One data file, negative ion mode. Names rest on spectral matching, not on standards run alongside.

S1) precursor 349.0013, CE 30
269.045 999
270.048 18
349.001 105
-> C15H9O8S-; most likely C15H10O8S as [M-H]-. No structure assigned. (p = 0.96). Retention time: 4.4 min.

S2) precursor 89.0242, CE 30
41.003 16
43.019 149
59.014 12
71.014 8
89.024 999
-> Composition C3H5O3-; not identified further. May be an in-source fragment. (p = 1.00). Retention time: 4.4 min.

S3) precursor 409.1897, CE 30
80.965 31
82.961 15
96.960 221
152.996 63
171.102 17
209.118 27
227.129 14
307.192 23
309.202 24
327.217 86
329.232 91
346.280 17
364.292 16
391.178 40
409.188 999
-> C18H33O8S-; most likely C18H34O8S as [M-H]-. No structure assigned. Likely class: Fatty Acyls. (p = 0.97). Retention time: 4.5 min.

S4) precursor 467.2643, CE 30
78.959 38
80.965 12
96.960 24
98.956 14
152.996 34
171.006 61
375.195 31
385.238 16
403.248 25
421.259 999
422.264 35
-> Composition C25H39O8-; not identified further. This ion alone may not settle the call. (p = 0.92). Retention time: 4.5 min.

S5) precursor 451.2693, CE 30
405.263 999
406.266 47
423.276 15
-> Composition C25H39O7-; not identified further. Likely class: Steroids and steroid derivatives. (p = 1.00). Retention time: 4.5 min.

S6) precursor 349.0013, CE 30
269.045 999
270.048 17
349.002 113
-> C15H9O8S-; most likely C15H10O8S as [M-H]-. No structure assigned. (p = 0.96). Retention time: 4.5 min.

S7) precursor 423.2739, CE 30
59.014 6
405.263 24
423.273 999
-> Composition C24H39O6-; not identified further. (p = 0.99). Retention time: 4.5 min.

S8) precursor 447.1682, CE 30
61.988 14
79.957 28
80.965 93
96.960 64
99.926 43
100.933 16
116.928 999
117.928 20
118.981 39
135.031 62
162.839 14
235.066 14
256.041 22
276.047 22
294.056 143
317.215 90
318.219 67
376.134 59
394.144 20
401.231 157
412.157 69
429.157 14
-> No confident match or formula. Retention time: 4.5 min.

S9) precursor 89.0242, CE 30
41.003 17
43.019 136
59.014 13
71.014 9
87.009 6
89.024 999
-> Composition C3H5O3-; not identified further. (p = 1.00). Retention time: 4.5 min.

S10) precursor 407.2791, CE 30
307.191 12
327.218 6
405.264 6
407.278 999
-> Composition C24H39O5-; not identified further. May be an in-source fragment. (p = 0.94). Retention time: 4.5 min.

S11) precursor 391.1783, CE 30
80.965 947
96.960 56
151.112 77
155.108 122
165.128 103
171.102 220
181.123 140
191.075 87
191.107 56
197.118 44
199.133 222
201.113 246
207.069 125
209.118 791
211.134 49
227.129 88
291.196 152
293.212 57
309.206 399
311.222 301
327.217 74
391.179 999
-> C18H31O7S-; most likely C18H32O7S as [M-H]-. No structure assigned. (p = 0.92). Retention time: 4.6 min.

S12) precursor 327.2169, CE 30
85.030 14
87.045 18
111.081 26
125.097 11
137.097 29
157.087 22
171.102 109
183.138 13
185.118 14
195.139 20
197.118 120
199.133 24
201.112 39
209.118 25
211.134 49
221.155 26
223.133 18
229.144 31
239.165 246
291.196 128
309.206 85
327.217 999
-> Assigned ions: 291.196 C18H27O3-, 239.165 C14H23O3-, 197.118 C11H17O3-, 171.102 C9H15O3-. Composition C18H31O5-; not identified further. (p = 1.00). Retention time: 4.6 min.

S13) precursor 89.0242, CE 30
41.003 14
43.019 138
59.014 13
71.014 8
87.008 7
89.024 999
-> Composition C3H5O3-; not identified further. (p = 1.00). Retention time: 4.6 min.

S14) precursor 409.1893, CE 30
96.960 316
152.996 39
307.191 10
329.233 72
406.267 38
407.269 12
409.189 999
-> C18H33O8S-; most likely C18H34O8S as [M-H]-. No structure assigned. (p = 0.97). Retention time: 4.6 min.
Candidates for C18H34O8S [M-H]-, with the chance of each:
8% O=C(O)CCCCCCCCC(CCCCCCCC(=O)O)OS(=O)(=O)O (in silico)
4% O=C(O)CCCCCCCCCCCCCCCC(OS(=O)(=O)O)C(=O)O (in silico)
88% other

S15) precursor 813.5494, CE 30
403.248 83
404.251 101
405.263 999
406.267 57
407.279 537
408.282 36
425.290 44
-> Not annotated. Retention time: 4.6 min.

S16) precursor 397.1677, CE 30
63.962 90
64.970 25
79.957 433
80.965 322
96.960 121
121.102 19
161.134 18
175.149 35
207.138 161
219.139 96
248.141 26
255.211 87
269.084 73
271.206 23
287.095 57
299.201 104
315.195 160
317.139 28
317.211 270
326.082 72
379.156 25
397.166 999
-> C20H29O6S-; most likely C20H30O6S as [M-H]-. No structure assigned. (p = 0.98). Retention time: 4.6 min.

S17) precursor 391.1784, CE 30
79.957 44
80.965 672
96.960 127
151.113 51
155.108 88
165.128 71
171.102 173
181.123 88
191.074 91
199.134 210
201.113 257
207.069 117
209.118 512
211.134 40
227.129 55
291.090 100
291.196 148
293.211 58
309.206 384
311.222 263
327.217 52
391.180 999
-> C18H31O7S-; most likely C18H32O7S as [M-H]-. No structure assigned. (p = 0.92). Retention time: 4.6 min.

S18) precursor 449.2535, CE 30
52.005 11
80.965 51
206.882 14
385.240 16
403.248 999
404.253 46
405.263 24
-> Composition C25H37O7-; not identified further. Likely class: Steroids and steroid derivatives. (p = 0.99). Retention time: 4.7 min.

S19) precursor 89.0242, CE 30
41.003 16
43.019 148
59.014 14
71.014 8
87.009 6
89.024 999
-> Composition C3H5O3-; not identified further. May be an in-source fragment. (p = 1.00). Retention time: 4.7 min.

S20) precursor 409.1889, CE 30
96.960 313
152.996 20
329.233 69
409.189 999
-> Fragment formulas: 329.233 C18H33O5-, 96.960 HO4S-. C18H33O8S-; most likely C18H34O8S as [M-H]-. No structure assigned. (p = 0.97). Retention time: 4.7 min.
Candidates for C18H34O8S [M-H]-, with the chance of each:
8% O=C(O)CCCCCCCCC(CCCCCCCC(=O)O)OS(=O)(=O)O (in silico)
4% O=C(O)CCCCCCCCCCCCCCCC(OS(=O)(=O)O)C(=O)O (in silico)
88% other

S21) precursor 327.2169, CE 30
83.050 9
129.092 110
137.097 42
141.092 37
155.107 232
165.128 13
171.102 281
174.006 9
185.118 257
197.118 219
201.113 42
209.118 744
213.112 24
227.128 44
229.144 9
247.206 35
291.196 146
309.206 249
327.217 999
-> Composition C18H31O5-; not identified further. (p = 1.00). Retention time: 4.7 min.

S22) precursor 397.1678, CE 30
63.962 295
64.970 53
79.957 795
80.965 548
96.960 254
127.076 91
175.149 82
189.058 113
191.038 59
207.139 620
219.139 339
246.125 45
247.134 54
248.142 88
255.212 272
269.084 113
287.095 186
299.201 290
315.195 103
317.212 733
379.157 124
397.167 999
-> C20H29O6S-; most likely C20H30O6S as [M-H]-. No structure assigned. (p = 0.99). Retention time: 4.7 min.

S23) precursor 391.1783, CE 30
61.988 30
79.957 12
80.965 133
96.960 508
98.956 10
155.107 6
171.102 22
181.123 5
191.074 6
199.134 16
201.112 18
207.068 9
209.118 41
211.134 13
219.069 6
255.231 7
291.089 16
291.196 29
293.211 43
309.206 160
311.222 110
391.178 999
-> Composition C18H31O7S-; not identified further. (p = 0.97). Retention time: 4.7 min.

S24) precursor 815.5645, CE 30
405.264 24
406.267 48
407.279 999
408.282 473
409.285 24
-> Composition C48H79O10-; not identified further. Likely class: Steroids and steroid derivatives. (p = 0.91). Retention time: 4.7 min.

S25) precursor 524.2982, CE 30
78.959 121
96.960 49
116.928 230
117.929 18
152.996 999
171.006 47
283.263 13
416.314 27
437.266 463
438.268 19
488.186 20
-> Losses: C3H5NO2 (a serine residue) to 437.266. Characteristic ions: 152.996 glycerophosphate minus water. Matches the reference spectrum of LPS 18:0: C24H48NO9P, ion [M-H]-. Belongs to lysophosphatidylserine. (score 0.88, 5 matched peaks). Retention time: 4.7 min.

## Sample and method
Sample origin: Mus musculus
MS platform: Thermo Orbitrap Exploris 120
Study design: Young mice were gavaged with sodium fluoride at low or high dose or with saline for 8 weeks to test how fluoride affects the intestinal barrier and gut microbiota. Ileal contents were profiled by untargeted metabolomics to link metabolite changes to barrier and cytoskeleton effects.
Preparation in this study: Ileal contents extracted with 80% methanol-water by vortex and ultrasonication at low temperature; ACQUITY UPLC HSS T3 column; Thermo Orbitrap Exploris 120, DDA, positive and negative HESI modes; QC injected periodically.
This injection: treatment: sodium fluoride (gavage); material: ileal contents; extract: 80% methanol-water; time: 8 weeks; dose: 24 mg/kg; strain: C57BL/6J
Study: High fluoride exposure disrupts the intestinal microbiota and induces intestinal barrier damage
Repository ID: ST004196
